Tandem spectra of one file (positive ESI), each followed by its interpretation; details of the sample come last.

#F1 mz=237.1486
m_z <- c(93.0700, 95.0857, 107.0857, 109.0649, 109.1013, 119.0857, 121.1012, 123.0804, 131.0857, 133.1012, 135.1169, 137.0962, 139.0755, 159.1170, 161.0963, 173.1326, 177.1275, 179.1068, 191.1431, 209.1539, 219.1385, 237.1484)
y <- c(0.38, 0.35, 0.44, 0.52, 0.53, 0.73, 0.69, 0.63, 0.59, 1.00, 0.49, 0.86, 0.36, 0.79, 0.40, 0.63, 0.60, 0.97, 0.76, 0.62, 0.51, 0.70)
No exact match. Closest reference: Dihydroartemisinin, CC1CCC2C(C)C(O)OC3OC4(C)CCC1C32OO4 ([M+H-2H2O]+ 249.1485), shifted by -12.0000 (-C). 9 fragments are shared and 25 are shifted. That gives C14H21O3+. The link is tentative. Observed at 7.4 min.
Peaks: 93.0700 C7H9+ (loss of C7H12O3); 95.0857 C7H11+ (loss of C7H10O3); 107.0857 C8H11+ (loss of C6H10O3); 109.0649 C7H9O+ (loss of C7H12O2); 109.1013 C8H13+ (loss of C6H8O3); 119.0857 C9H11+ (loss of C5H10O3); 131.0857 C10H11+ (loss of C4H10O3); 135.1169 C10H15+ (loss of C4H6O3); 139.0755 C8H11O2+ (loss of C6H10O); 161.0963 C11H13O+ (loss of C3H8O2); 173.1326 C13H17+ (loss of CH2O2 + H2O); 177.1275 C12H17O+ (loss of C2H4O2); 179.1068 C11H15O2+ (loss of C3H6O); 191.1431 C13H19O+ (loss of CH2O2); 209.1539 C13H21O2+ (loss of CO); 219.1385 C14H19O2+ (loss of H2O); 237.1484 C14H21O3+ (precursor)

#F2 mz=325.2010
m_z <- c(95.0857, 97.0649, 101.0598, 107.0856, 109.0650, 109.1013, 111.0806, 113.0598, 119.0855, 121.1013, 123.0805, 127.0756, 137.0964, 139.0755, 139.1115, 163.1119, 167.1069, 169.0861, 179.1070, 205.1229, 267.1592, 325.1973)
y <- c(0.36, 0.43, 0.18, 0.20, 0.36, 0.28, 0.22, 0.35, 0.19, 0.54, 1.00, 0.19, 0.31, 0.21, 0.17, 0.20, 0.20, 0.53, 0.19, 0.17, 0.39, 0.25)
Ion formula C18H29O5+; adduct and structure open. Observed at 7.6 min.
Peaks: 95.0857 C7H11+; 97.0649 C6H9O+; 101.0598 C5H9O2+; 107.0856 C8H11+; 109.0650 C7H9O+; 109.1013 C8H13+; 111.0806 C7H11O+; 113.0598 C6H9O2+; 119.0855 C9H11+; 127.0756 C7H11O2+ (loss of C11H18O3); 139.0755 C8H11O2+ (loss of C10H18O3); 139.1115 C9H15O+ (loss of C9H14O4); 163.1119 C11H15O+ (loss of C7H14O4); 167.1069 C10H15O2+ (loss of C8H14O3); 169.0861 C9H13O3+ (loss of C9H16O2); 179.1070 C11H15O2+ (loss of C7H14O3); 205.1229 C13H17O2+ (loss of C5H12O3); 267.1592 C15H23O4+ (loss of C3H6O)

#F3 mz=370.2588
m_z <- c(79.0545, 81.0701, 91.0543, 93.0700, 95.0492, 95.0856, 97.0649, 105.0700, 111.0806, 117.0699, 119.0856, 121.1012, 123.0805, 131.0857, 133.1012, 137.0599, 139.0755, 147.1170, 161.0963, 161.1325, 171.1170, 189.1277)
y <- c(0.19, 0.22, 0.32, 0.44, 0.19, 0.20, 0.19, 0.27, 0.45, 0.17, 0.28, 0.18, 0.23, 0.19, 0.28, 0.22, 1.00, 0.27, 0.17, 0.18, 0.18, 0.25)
Ion formula C20H36NO5+; adduct and structure open. Observed at 7.7 min.
Peaks: 79.0545 C6H7+; 81.0701 C6H9+; 91.0543 C7H7+; 93.0700 C7H9+; 95.0492 C6H7O+; 95.0856 C7H11+; 97.0649 C6H9O+; 105.0700 C8H9+; 111.0806 C7H11O+; 117.0699 C9H9+; 119.0856 C9H11+; 131.0857 C10H11+; 137.0599 C8H9O2+; 139.0755 C8H11O2+; 147.1170 C11H15+; 161.0963 C11H13O+; 161.1325 C12H17+; 171.1170 C13H15+ (loss of C7H21NO5); 189.1277 C13H17O+ (loss of C7H19NO4)

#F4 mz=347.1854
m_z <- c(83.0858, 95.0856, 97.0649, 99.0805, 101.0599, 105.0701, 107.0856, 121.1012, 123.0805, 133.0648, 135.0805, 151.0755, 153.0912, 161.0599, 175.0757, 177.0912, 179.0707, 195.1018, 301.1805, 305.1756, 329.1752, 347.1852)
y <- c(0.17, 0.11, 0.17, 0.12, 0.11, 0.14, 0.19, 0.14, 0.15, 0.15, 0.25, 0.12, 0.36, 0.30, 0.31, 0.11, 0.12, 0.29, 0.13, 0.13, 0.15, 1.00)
Ion formula C20H27O5+; adduct and structure open. Observed at 7.7 min.
Peaks: 83.0858 C6H11+; 95.0856 C7H11+; 97.0649 C6H9O+; 99.0805 C6H11O+; 101.0599 C5H9O2+; 105.0701 C8H9+; 107.0856 C8H11+; 133.0648 C9H9O+; 135.0805 C9H11O+; 151.0755 C9H11O2+ (loss of C11H16O3); 153.0912 C9H13O2+ (loss of C11H14O3); 161.0599 C10H9O2+ (loss of C10H18O3); 175.0757 C11H11O2+ (loss of C9H16O3); 177.0912 C11H13O2+ (loss of C9H14O3); 179.0707 C10H11O3+ (loss of C10H16O2); 195.1018 C11H15O3+ (loss of C9H12O2); 301.1805 C19H25O3+ (loss of CH2O2); 305.1756 C18H25O4+ (loss of C2H2O); 329.1752 C20H25O4+ (loss of H2O); 347.1852 C20H27O5+ (precursor)

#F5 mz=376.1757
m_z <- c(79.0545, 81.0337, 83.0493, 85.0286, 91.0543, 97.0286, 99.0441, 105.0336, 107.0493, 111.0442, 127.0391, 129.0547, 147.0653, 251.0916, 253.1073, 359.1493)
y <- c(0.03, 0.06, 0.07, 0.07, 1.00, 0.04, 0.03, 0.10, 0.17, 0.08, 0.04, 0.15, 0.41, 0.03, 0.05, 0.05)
C20H26NO6+; most likely C20H22O6 as [M+NH4]+. No structure assigned. Observed at 7.5 min.
Ranked candidates for C20H22O6 [M+NH4]+: OCC(O)C1OC(c2ccccc2)OC2COC(c3ccccc3)OC21, p=0.15; OCC1OC(c2ccccc2)OC2C(CO)OC(c3ccccc3)OC12, p=0.09; OCC1OC(c2ccccc2)OCC(O)C2OC(c3ccccc3)OC12, p=0.06; OC1COC(c2ccccc2)OCC2OC(c3ccccc3)OC2C1O, p=0.05; OC1COC(c2ccccc2)OC(C2COC(c3ccccc3)O2)C1O, p=0.05; none of these, p=0.60
Peaks: 81.0337 C5H5O+; 83.0493 C5H7O+; 85.0286 C4H5O2+; 91.0543 C7H7+; 105.0336 C7H5O+; 107.0493 C7H7O+; 111.0442 C6H7O2+; 129.0547 C6H9O3+; 147.0653 C6H11O4+; 253.1073 C13H17O5+ (loss of C7H9NO); 359.1493 C20H23O6+ (loss of NH3)

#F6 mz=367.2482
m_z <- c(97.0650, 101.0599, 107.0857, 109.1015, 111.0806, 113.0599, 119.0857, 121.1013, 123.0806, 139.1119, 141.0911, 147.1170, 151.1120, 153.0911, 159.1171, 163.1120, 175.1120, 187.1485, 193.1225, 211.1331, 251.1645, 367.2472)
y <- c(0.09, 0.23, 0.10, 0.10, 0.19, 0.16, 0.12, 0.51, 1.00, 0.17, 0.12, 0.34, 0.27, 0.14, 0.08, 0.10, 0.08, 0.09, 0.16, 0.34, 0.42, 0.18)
Ion formula C21H35O5+; adduct and structure open. Observed at 7.5 min.
Peaks: 97.0650 C6H9O+; 101.0599 C5H9O2+; 107.0857 C8H11+; 109.1015 C8H13+; 111.0806 C7H11O+; 113.0599 C6H9O2+; 119.0857 C9H11+; 139.1119 C9H15O+; 141.0911 C8H13O2+; 147.1170 C11H15+; 151.1120 C10H15O+; 153.0911 C9H13O2+; 163.1120 C11H15O+; 175.1120 C12H15O+ (loss of C9H20O4); 187.1485 C14H19+ (loss of C7H16O5); 193.1225 C12H17O2+ (loss of C9H18O3); 211.1331 C12H19O3+ (loss of C9H16O2); 251.1645 C15H23O3+ (loss of C6H12O2); 367.2472 C21H35O5+ (precursor)

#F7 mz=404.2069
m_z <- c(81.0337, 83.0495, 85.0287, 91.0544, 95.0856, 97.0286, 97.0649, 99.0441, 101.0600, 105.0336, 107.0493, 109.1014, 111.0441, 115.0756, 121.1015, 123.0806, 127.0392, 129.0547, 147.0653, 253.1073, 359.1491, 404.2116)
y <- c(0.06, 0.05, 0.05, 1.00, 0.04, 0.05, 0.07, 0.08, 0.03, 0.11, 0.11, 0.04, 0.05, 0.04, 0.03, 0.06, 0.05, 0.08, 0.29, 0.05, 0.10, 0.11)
Ion formula C22H30NO6+; adduct and structure open. Observed at 7.5 min.
Peaks: 81.0337 C5H5O+; 83.0495 C5H7O+; 85.0287 C4H5O2+; 91.0544 C7H7+; 97.0286 C5H5O2+; 97.0649 C6H9O+; 99.0441 C5H7O2+; 105.0336 C7H5O+; 107.0493 C7H7O+; 109.1014 C8H13+; 111.0441 C6H7O2+; 115.0756 C6H11O2+; 127.0392 C6H7O3+; 129.0547 C6H9O3+; 147.0653 C6H11O4+; 253.1073 C13H17O5+ (loss of C9H13NO); 359.1491 C20H23O6+ (loss of C2H7N); 404.2116 C22H30NO6+ (precursor)

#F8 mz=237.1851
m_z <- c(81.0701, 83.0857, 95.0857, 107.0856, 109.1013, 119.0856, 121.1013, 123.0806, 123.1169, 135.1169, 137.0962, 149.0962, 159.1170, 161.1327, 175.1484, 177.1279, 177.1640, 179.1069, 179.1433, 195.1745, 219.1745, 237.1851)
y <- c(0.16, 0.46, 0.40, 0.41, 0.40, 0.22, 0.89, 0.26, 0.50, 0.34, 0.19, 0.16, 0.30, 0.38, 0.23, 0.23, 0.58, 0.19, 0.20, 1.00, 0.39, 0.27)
Ion formula C15H25O2+; adduct and structure open. Observed at 7.6 min.
Peaks: 81.0701 C6H9+ (loss of C9H16O2); 83.0857 C6H11+ (loss of C9H14O2); 95.0857 C7H11+ (loss of C8H14O2); 107.0856 C8H11+ (loss of C7H14O2); 109.1013 C8H13+ (loss of C7H12O2); 119.0856 C9H11+ (loss of C6H14O2); 123.1169 C9H15+ (loss of C6H10O2); 135.1169 C10H15+ (loss of C5H10O2); 149.0962 C10H13O+ (loss of C5H12O); 161.1327 C12H17+ (loss of C3H8O2); 175.1484 C13H19+ (loss of C2H6O2); 177.1279 C12H17O+ (loss of C3H8O); 177.1640 C13H21+ (loss of C2H4O2); 179.1069 C11H15O2+ (loss of C4H10); 179.1433 C12H19O+ (loss of C3H6O); 195.1745 C13H23O+ (loss of C2H2O); 219.1745 C15H23O+ (loss of H2O); 237.1851 C15H25O2+ (precursor)

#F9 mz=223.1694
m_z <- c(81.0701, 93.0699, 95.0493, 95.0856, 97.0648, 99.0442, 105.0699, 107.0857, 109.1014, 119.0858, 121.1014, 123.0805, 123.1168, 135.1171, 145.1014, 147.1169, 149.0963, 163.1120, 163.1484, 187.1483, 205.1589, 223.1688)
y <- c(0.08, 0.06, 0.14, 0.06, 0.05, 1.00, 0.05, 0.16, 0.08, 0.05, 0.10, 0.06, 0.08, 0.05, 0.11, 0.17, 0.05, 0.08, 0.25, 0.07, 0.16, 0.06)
C14H23O2+; most likely C14H22O2 as [M+H]+. No structure assigned. Observed at 7.6 min.
Peaks: 81.0701 C6H9+ (loss of C8H14O2); 93.0699 C7H9+ (loss of C7H14O2); 95.0493 C6H7O+ (loss of C8H16O); 95.0856 C7H11+ (loss of C7H12O2); 97.0648 C6H9O+ (loss of C8H14O); 99.0442 C5H7O2+ (loss of C9H16); 105.0699 C8H9+ (loss of C6H14O2); 107.0857 C8H11+ (loss of C6H12O2); 109.1014 C8H13+ (loss of C6H10O2); 119.0858 C9H11+ (loss of C5H12O2); 123.1168 C9H15+ (loss of C5H8O2); 135.1171 C10H15+ (loss of C4H8O2); 145.1014 C11H13+ (loss of C3H10O2); 147.1169 C11H15+ (loss of C3H8O2); 149.0963 C10H13O+ (loss of C4H10O); 163.1120 C11H15O+ (loss of C3H8O); 163.1484 C12H19+ (loss of C2H4O2); 187.1483 C14H19+ (loss of 2 H2O); 205.1589 C14H21O+ (loss of H2O); 223.1688 C14H23O2+ (precursor)

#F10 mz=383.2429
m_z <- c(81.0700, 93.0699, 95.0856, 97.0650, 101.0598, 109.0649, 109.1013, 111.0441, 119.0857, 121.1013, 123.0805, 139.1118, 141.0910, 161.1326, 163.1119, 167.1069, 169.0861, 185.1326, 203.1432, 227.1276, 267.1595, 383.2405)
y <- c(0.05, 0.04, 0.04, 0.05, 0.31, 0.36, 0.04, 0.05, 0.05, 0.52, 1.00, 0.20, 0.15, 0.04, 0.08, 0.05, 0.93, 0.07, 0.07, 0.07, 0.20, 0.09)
Ion formula C21H35O6+; adduct and structure open. Observed at 7.6 min.
Peaks: 81.0700 C6H9+; 93.0699 C7H9+; 95.0856 C7H11+; 97.0650 C6H9O+; 101.0598 C5H9O2+; 109.0649 C7H9O+; 109.1013 C8H13+; 111.0441 C6H7O2+; 119.0857 C9H11+; 139.1118 C9H15O+; 141.0910 C8H13O2+; 161.1326 C12H17+; 163.1119 C11H15O+; 167.1069 C10H15O2+; 169.0861 C9H13O3+; 185.1326 C14H17+ (loss of C7H18O6); 203.1432 C14H19O+ (loss of C7H16O5); 227.1276 C12H19O4+ (loss of C9H16O2); 267.1595 C15H23O4+ (loss of C6H12O2); 383.2405 C21H35O6+ (precursor)

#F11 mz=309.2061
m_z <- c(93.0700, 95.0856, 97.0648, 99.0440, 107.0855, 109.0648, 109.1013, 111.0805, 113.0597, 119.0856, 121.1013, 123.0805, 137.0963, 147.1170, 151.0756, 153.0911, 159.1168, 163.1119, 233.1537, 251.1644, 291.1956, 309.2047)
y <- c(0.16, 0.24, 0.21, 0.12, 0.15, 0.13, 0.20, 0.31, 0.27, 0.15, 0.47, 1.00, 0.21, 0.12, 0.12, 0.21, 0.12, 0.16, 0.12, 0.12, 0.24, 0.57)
Ion formula C18H29O4+; adduct and structure open. Observed at 7.4 min.
Peaks: 93.0700 C7H9+; 95.0856 C7H11+; 97.0648 C6H9O+; 99.0440 C5H7O2+; 107.0855 C8H11+; 109.0648 C7H9O+; 109.1013 C8H13+; 111.0805 C7H11O+ (loss of C11H18O3); 113.0597 C6H9O2+ (loss of C12H20O2); 119.0856 C9H11+ (loss of C9H18O4); 147.1170 C11H15+ (loss of C7H14O4); 151.0756 C9H11O2+ (loss of C9H18O2); 153.0911 C9H13O2+ (loss of C9H16O2); 163.1119 C11H15O+ (loss of C7H14O3); 233.1537 C15H21O2+ (loss of C3H8O2); 251.1644 C15H23O3+ (loss of C3H6O); 291.1956 C18H27O3+ (loss of H2O); 309.2047 C18H29O4+ (precursor)

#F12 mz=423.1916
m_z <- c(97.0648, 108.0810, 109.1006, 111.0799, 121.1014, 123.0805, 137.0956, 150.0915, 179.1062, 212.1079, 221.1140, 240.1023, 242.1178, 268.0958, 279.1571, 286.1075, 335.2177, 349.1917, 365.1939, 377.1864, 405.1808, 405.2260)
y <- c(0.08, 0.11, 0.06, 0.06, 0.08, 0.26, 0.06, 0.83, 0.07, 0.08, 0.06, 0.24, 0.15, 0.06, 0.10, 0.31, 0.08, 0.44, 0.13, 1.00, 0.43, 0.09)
C24H27N2O5+; most likely C24H26N2O5 as [M+H]+. No structure assigned. Observed at 7.5 min.
Peaks: 97.0648 C6H9O+; 108.0810 C7H10N+; 109.1006 C8H13+; 111.0799 C7H11O+; 150.0915 C9H12NO+; 179.1062 C11H15O2+; 212.1079 C14H14NO+; 221.1140 C8H17N2O5+; 240.1023 C15H14NO2+ (loss of C9H13NO3); 242.1178 C15H16NO2+ (loss of C9H11NO3); 286.1075 C16H16NO4+ (loss of C8H11NO); 349.1917 C22H25N2O2+ (loss of C2H2O3); 377.1864 C23H25N2O3+ (loss of CH2O2); 405.1808 C24H25N2O4+ (loss of H2O)

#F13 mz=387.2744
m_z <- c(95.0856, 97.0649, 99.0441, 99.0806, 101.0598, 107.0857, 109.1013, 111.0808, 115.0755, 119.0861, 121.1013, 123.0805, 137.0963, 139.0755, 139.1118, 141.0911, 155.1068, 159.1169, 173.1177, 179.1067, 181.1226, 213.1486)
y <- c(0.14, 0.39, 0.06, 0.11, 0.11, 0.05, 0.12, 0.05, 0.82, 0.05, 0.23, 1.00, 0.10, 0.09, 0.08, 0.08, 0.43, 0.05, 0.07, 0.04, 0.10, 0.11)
Ion formula C21H39O6+; adduct and structure open. Observed at 7.7 min.
Peaks: 95.0856 C7H11+; 97.0649 C6H9O+; 99.0441 C5H7O2+; 99.0806 C6H11O+; 101.0598 C5H9O2+; 107.0857 C8H11+; 109.1013 C8H13+; 111.0808 C7H11O+; 115.0755 C6H11O2+; 119.0861 C9H11+; 139.0755 C8H11O2+; 139.1118 C9H15O+; 141.0911 C8H13O2+; 155.1068 C9H15O2+; 173.1177 C9H17O3+; 179.1067 C11H15O2+; 181.1226 C11H17O2+; 213.1486 C12H21O3+ (loss of C9H18O3)

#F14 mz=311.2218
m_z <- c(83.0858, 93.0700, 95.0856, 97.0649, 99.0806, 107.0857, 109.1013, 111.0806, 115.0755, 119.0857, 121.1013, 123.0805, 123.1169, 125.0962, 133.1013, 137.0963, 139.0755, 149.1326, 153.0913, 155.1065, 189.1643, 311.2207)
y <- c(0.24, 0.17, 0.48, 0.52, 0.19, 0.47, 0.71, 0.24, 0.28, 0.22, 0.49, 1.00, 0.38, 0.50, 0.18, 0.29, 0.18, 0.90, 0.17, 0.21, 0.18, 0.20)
Ion formula C18H31O4+; adduct and structure open. Observed at 7.6 min.
Peaks: 83.0858 C6H11+; 93.0700 C7H9+; 95.0856 C7H11+; 97.0649 C6H9O+; 99.0806 C6H11O+; 107.0857 C8H11+; 109.1013 C8H13+; 111.0806 C7H11O+; 115.0755 C6H11O2+ (loss of C12H20O2); 119.0857 C9H11+ (loss of C9H20O4); 123.1169 C9H15+ (loss of C9H16O4); 125.0962 C8H13O+ (loss of C10H18O3); 139.0755 C8H11O2+ (loss of C10H20O2); 149.1326 C11H17+ (loss of C7H14O4); 153.0913 C9H13O2+ (loss of C9H18O2); 155.1065 C9H15O2+ (loss of C9H16O2); 189.1643 C14H21+ (loss of C4H10O4); 311.2207 C18H31O4+ (precursor)

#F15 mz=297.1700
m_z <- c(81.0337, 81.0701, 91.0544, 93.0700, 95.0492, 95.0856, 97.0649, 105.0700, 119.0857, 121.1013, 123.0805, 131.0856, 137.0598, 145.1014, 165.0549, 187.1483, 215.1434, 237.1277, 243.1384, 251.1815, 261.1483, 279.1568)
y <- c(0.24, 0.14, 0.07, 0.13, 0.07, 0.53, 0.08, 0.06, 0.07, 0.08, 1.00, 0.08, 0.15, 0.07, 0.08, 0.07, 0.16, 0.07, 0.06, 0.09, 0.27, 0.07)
Ion formula C16H25O5+; adduct and structure open. Observed at 7.6 min.
Peaks: 81.0337 C5H5O+; 81.0701 C6H9+; 91.0544 C7H7+; 93.0700 C7H9+; 95.0492 C6H7O+; 95.0856 C7H11+; 97.0649 C6H9O+; 105.0700 C8H9+ (loss of C8H16O5); 119.0857 C9H11+ (loss of C7H14O5); 131.0856 C10H11+ (loss of C6H14O5); 137.0598 C8H9O2+ (loss of C8H16O3); 145.1014 C11H13+ (loss of C5H12O5); 165.0549 C9H9O3+ (loss of C7H16O2); 187.1483 C14H19+ (loss of C2H6O5); 215.1434 C15H19O+ (loss of CH6O4); 243.1384 C16H19O2+ (loss of 3 H2O); 261.1483 C16H21O3+ (loss of 2 H2O)

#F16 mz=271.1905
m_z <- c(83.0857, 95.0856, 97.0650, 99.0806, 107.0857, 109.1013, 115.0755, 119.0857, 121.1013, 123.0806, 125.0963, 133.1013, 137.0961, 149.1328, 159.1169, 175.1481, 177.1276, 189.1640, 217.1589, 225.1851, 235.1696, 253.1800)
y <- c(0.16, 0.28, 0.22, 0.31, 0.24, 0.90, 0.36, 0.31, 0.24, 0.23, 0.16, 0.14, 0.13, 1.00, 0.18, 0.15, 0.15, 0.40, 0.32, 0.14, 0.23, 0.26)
C15H27O4+; most likely C15H26O4 as [M+H]+. No structure assigned. Observed at 7.6 min.
Peaks: 83.0857 C6H11+ (loss of C9H16O4); 95.0856 C7H11+ (loss of C8H16O4); 97.0650 C6H9O+ (loss of C9H18O3); 99.0806 C6H11O+ (loss of C9H16O3); 107.0857 C8H11+ (loss of C7H16O4); 109.1013 C8H13+ (loss of C7H14O4); 115.0755 C6H11O2+ (loss of C9H16O2); 119.0857 C9H11+ (loss of C6H16O4); 125.0963 C8H13O+ (loss of C7H14O3); 149.1328 C11H17+ (loss of C4H10O4); 175.1481 C13H19+ (loss of C2H8O4); 177.1276 C12H17O+ (loss of C3H10O3); 189.1640 C14H21+ (loss of CH6O4); 217.1589 C15H21O+ (loss of 3 H2O); 225.1851 C14H25O2+ (loss of CH2O2); 235.1696 C15H23O2+ (loss of 2 H2O); 253.1800 C15H25O3+ (loss of H2O)

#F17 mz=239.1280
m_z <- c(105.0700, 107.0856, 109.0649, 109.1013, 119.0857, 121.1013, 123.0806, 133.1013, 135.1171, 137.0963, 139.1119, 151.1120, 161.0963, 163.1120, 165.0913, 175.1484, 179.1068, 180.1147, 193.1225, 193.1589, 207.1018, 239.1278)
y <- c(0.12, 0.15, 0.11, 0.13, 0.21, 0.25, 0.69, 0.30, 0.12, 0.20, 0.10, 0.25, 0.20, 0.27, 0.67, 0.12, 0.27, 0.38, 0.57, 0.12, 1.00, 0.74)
C13H19O4+; most likely C13H18O4 as [M+H]+. No structure assigned. Observed at 7.8 min.
Peaks: 105.0700 C8H9+ (loss of C5H10O4); 107.0856 C8H11+ (loss of C5H8O4); 109.0649 C7H9O+ (loss of C6H10O3); 109.1013 C8H13+ (loss of C5H6O4); 119.0857 C9H11+ (loss of C4H8O4); 135.1171 C10H15+ (loss of C3H4O4); 139.1119 C9H15O+ (loss of C4H4O3); 151.1120 C10H15O+ (loss of C3H4O3); 161.0963 C11H13O+ (loss of C2H6O3); 163.1120 C11H15O+ (loss of C2H4O3); 165.0913 C10H13O2+ (loss of C3H6O2); 179.1068 C11H15O2+ (loss of C2H4O2); 180.1147 C11H16O2+•; 193.1225 C12H17O2+ (loss of CH2O2); 207.1018 C12H15O3+ (loss of CH4O); 239.1278 C13H19O4+ (precursor)

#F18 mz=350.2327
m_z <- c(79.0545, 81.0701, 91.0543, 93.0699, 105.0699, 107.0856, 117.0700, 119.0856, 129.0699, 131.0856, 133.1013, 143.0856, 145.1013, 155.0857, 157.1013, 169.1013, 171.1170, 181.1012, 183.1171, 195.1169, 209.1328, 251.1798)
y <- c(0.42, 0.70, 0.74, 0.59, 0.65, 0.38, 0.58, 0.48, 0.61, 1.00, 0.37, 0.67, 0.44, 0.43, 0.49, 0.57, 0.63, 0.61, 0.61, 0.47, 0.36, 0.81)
Ion formula C20H32NO4+; adduct and structure open. Observed at 7.6 min.
Peaks: 79.0545 C6H7+; 81.0701 C6H9+; 91.0543 C7H7+; 93.0699 C7H9+; 105.0699 C8H9+; 107.0856 C8H11+; 117.0700 C9H9+; 119.0856 C9H11+; 129.0699 C10H9+; 131.0856 C10H11+; 143.0856 C11H11+; 145.1013 C11H13+; 155.0857 C12H11+ (loss of C8H21NO4); 157.1013 C12H13+ (loss of C8H19NO4); 169.1013 C13H13+ (loss of C7H19NO4); 171.1170 C13H15+ (loss of C7H17NO4); 181.1012 C14H13+ (loss of C6H19NO4); 183.1171 C14H15+ (loss of C6H17NO4); 251.1798 C19H23+ (loss of CH9NO4)

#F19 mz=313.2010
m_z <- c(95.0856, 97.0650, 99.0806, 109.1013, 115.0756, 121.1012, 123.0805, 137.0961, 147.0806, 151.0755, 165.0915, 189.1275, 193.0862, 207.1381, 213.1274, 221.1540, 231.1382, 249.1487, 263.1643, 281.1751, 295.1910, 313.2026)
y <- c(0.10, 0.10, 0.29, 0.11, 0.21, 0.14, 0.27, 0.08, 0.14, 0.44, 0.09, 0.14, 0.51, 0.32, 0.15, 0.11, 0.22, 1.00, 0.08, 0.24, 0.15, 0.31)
Ion formula C17H29O5+; adduct and structure open. Observed at 7.5 min.
Peaks: 95.0856 C7H11+; 97.0650 C6H9O+; 99.0806 C6H11O+; 109.1013 C8H13+; 115.0756 C6H11O2+ (loss of C11H18O3); 147.0806 C10H11O+ (loss of C7H18O4); 151.0755 C9H11O2+ (loss of C8H18O3); 165.0915 C10H13O2+ (loss of C7H16O3); 207.1381 C13H19O2+ (loss of C4H10O3); 213.1274 C15H17O+ (loss of C2H12O4); 221.1540 C14H21O2+ (loss of C3H8O3); 231.1382 C15H19O2+ (loss of C2H10O3); 249.1487 C15H21O3+ (loss of C2H8O2); 263.1643 C16H23O3+ (loss of CH6O2); 281.1751 C16H25O4+ (loss of CH4O); 295.1910 C17H27O4+ (loss of H2O); 313.2026 C17H29O5+ (precursor)

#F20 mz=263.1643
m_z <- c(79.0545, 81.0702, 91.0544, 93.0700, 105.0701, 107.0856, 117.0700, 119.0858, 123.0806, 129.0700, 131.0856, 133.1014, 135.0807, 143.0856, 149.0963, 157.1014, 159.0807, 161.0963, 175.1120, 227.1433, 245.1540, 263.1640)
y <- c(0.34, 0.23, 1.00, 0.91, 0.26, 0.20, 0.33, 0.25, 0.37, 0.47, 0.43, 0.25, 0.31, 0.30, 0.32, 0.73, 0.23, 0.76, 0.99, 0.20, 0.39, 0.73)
Ion formula C16H23O3+; adduct and structure open. Observed at 7.4 min.
Peaks: 79.0545 C6H7+ (loss of C10H16O3); 81.0702 C6H9+ (loss of C10H14O3); 91.0544 C7H7+ (loss of C9H16O3); 93.0700 C7H9+ (loss of C9H14O3); 105.0701 C8H9+ (loss of C8H14O3); 107.0856 C8H11+ (loss of C8H12O3); 117.0700 C9H9+ (loss of C7H14O3); 119.0858 C9H11+ (loss of C7H12O3); 129.0700 C10H9+ (loss of C6H14O3); 131.0856 C10H11+ (loss of C6H12O3); 135.0807 C9H11O+ (loss of C7H12O2); 143.0856 C11H11+ (loss of C5H12O3); 149.0963 C10H13O+ (loss of C6H10O2); 157.1014 C12H13+ (loss of C4H10O3); 159.0807 C11H11O+ (loss of C5H12O2); 161.0963 C11H13O+ (loss of C5H10O2); 175.1120 C12H15O+ (loss of C4H8O2); 227.1433 C16H19O+ (loss of 2 H2O); 245.1540 C16H21O2+ (loss of H2O); 263.1640 C16H23O3+ (precursor)

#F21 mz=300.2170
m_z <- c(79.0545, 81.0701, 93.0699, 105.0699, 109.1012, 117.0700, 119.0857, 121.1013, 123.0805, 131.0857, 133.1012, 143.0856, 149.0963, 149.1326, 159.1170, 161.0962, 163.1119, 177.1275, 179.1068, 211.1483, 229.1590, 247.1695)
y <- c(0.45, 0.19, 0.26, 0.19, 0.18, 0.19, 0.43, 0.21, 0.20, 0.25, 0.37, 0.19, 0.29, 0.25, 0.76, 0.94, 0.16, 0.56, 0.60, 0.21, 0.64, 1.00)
C16H30NO4+; most likely C16H26O4 as [M+NH4]+. No structure assigned. Observed at 7.4 min.
Peaks: 79.0545 C6H7+; 81.0701 C6H9+; 93.0699 C7H9+; 105.0699 C8H9+ (loss of C8H21NO4); 109.1012 C8H13+ (loss of C8H17NO4); 117.0700 C9H9+ (loss of C7H21NO4); 119.0857 C9H11+ (loss of C7H19NO4); 131.0857 C10H11+ (loss of C6H19NO4); 143.0856 C11H11+ (loss of C5H19NO4); 149.0963 C10H13O+ (loss of C6H17NO3); 149.1326 C11H17+ (loss of C5H13NO4); 161.0962 C11H13O+ (loss of C5H17NO3); 163.1119 C11H15O+ (loss of C5H15NO3); 211.1483 C16H19+ (loss of H11NO4); 229.1590 C16H21O+ (loss of H9NO3); 247.1695 C16H23O2+ (loss of 2 H2O + NH3)

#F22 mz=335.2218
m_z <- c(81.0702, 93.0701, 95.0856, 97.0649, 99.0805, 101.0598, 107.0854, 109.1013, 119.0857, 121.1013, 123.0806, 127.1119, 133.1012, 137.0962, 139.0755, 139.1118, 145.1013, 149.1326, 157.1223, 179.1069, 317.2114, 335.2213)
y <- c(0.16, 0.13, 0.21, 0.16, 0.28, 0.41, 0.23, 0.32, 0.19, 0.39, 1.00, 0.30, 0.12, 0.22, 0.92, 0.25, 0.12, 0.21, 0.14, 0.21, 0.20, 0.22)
Ion formula C20H31O4+; adduct and structure open. Observed at 7.6 min.
Peaks: 81.0702 C6H9+; 93.0701 C7H9+; 95.0856 C7H11+; 97.0649 C6H9O+; 99.0805 C6H11O+; 101.0598 C5H9O2+; 107.0854 C8H11+; 109.1013 C8H13+; 119.0857 C9H11+; 127.1119 C8H15O+; 139.0755 C8H11O2+ (loss of C12H20O2); 139.1118 C9H15O+ (loss of C11H16O3); 145.1013 C11H13+ (loss of C9H18O4); 149.1326 C11H17+ (loss of C9H14O4); 157.1223 C9H17O2+ (loss of C11H14O2); 179.1069 C11H15O2+ (loss of C9H16O2); 317.2114 C20H29O3+ (loss of H2O); 335.2213 C20H31O4+ (precursor)

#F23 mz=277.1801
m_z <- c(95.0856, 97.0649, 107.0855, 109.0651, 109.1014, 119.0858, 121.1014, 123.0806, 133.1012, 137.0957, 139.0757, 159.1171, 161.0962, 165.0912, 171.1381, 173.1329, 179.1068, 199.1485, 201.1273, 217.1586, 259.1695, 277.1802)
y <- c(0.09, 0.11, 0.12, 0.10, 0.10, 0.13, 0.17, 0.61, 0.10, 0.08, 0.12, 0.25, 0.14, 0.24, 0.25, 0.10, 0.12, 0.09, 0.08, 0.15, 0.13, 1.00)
Ion formula C17H25O3+; adduct and structure open. Observed at 7.8 min.
Peaks: 95.0856 C7H11+ (loss of C10H14O3); 97.0649 C6H9O+ (loss of C11H16O2); 107.0855 C8H11+ (loss of C9H14O3); 109.0651 C7H9O+ (loss of C10H16O2); 109.1014 C8H13+ (loss of C9H12O3); 119.0858 C9H11+ (loss of C8H14O3); 139.0757 C8H11O2+ (loss of C9H14O); 161.0962 C11H13O+ (loss of C6H12O2); 165.0912 C10H13O2+ (loss of C7H12O); 171.1381 C10H19O2+ (loss of C7H6O); 173.1329 C13H17+ (loss of C4H8O3); 179.1068 C11H15O2+ (loss of C6H10O); 199.1485 C15H19+ (loss of C2H6O3); 201.1273 C14H17O+ (loss of C3H8O2); 217.1586 C15H21O+ (loss of C2H4O2); 259.1695 C17H23O2+ (loss of H2O); 277.1802 C17H25O3+ (precursor)

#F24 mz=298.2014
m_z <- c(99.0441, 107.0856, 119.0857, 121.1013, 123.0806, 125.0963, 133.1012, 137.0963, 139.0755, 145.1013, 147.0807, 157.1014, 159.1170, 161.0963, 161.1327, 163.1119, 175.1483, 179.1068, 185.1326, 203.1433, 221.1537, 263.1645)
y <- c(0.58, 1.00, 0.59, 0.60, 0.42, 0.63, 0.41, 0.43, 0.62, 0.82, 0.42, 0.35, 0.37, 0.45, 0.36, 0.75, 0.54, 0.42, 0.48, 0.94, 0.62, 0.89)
Ion formula C16H28NO4+; adduct and structure open. Observed at 7.7 min.
Peaks: 99.0441 C5H7O2+ (loss of C11H21NO2); 107.0856 C8H11+ (loss of C8H17NO4); 119.0857 C9H11+ (loss of C7H17NO4); 125.0963 C8H13O+ (loss of C8H15NO3); 139.0755 C8H11O2+ (loss of C8H17NO2); 145.1013 C11H13+ (loss of C5H15NO4); 147.0807 C10H11O+ (loss of C6H17NO3); 157.1014 C12H13+ (loss of C4H15NO4); 161.0963 C11H13O+ (loss of C5H15NO3); 161.1327 C12H17+ (loss of C4H11NO4); 163.1119 C11H15O+ (loss of C5H13NO3); 175.1483 C13H19+ (loss of C3H9NO4); 179.1068 C11H15O2+ (loss of C5H13NO2); 185.1326 C14H17+ (loss of C2H11NO4); 203.1433 C14H19O+ (loss of C2H9NO3); 221.1537 C14H21O2+ (loss of C2H7NO2); 263.1645 C16H23O3+ (loss of H2O + NH3)

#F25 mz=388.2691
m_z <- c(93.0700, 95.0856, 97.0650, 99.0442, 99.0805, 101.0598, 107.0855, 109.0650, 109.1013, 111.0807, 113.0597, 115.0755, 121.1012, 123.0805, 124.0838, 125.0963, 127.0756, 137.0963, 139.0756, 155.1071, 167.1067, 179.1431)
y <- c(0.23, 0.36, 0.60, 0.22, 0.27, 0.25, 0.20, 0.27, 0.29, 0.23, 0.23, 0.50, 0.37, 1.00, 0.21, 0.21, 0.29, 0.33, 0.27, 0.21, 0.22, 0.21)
C20H38NO6+; most likely C20H34O6 as [M+NH4]+. No structure assigned. Observed at 7.6 min.
Peaks: 93.0700 C7H9+; 95.0856 C7H11+; 97.0650 C6H9O+; 99.0442 C5H7O2+; 99.0805 C6H11O+; 101.0598 C5H9O2+; 107.0855 C8H11+; 109.0650 C7H9O+; 109.1013 C8H13+; 111.0807 C7H11O+; 113.0597 C6H9O2+; 115.0755 C6H11O2+; 125.0963 C8H13O+; 127.0756 C7H11O2+; 139.0756 C8H11O2+; 155.1071 C9H15O2+; 167.1067 C10H15O2+; 179.1431 C12H19O+

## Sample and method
Organism or sample type: Pseudo-nitzschia cuspidata
Acquired on: Q Exactive
Study design: Cultures of the diatom Pseudo-nitzschia cuspidata treated with jasmonic acid were analysed by LC-MS on a Q Exactive, alongside domoic acid and related standards, blanks and QC runs.
This injection: treatment: jasmonic acid; method: Q Exactive
Project: 220420 PcuspJA EnvMetabOrbi
